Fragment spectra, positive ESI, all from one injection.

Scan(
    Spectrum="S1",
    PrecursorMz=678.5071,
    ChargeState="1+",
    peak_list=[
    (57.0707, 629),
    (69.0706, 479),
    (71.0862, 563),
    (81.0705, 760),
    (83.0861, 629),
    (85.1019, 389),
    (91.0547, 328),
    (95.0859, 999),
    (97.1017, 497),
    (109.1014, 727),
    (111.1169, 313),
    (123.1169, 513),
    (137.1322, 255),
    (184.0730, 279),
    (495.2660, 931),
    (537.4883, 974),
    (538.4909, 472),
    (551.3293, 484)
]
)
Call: The ion is C36H73NO8P+. Class: Glycerophospholipids. Retention 1647 s.
Peaks: m/z 57.0707 C4H9+ | m/z 69.0706 C5H9+ | m/z 71.0862 C5H11+ | m/z 81.0705 C6H9+ | m/z 83.0861 C6H11+ | m/z 85.1019 C6H13+ | m/z 91.0547 C7H7+ | m/z 95.0859 C7H11+ | m/z 97.1017 C7H13+ | m/z 109.1014 C8H13+ | m/z 111.1169 C8H15+ | m/z 123.1169 C9H15+ | m/z 137.1322 C10H17+ | m/z 184.0730 C5H15NO4P+ | m/z 537.4883 C34H65O4+

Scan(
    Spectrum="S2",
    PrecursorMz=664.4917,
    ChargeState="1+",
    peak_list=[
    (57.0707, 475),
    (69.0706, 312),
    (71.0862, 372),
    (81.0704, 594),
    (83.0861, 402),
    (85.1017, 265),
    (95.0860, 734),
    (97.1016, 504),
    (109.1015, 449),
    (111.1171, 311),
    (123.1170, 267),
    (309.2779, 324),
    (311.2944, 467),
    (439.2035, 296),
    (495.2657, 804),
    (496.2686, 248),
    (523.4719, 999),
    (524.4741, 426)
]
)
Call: phosphatidylethanolamine; PE 30:0; C35H70NO8P; [M+H]+. Retention 1646 s.
Peaks: m/z 57.0707 C4H9+ | m/z 69.0706 C5H9+ | m/z 71.0862 C5H11+ | m/z 81.0704 C6H9+ | m/z 83.0861 C6H11+ | m/z 85.1017 C6H13+ | m/z 95.0860 C7H11+ | m/z 97.1016 C7H13+ | m/z 109.1015 C8H13+ | m/z 111.1171 C8H15+ | m/z 123.1170 C9H15+ | m/z 311.2944 C20H39O2+ | m/z 523.4719 C33H63O4+

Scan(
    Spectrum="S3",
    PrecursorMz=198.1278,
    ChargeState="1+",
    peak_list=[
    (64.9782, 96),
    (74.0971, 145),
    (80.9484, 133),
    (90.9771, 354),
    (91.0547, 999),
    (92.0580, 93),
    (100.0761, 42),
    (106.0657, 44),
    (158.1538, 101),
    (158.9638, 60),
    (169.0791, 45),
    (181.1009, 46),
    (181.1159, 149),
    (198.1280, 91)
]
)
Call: The ion is C14H16N+. Retention 1646 s.
Peaks: m/z 91.0547 C7H7+ | m/z 106.0657 C7H8N+ | m/z 181.1009 C14H13+ | m/z 198.1280 C14H16N+ precursor

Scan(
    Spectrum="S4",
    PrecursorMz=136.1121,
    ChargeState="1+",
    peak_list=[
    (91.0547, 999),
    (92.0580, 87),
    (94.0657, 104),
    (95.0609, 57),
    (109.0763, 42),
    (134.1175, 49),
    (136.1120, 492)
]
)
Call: The ion is C9H14N+. Class: Benzene and substituted derivatives. Retention 1645 s.
Peaks: m/z 91.0547 C7H7+ | m/z 94.0657 C6H8N+ | m/z 136.1120 C9H14N+ precursor

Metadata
Organism: Streptomyces nojiriensis
Mass spectrometer: Q Exactive HF
Study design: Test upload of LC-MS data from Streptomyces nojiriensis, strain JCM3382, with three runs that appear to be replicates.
Strain: JCM3382
Project: Test upload 20210730 test Data set
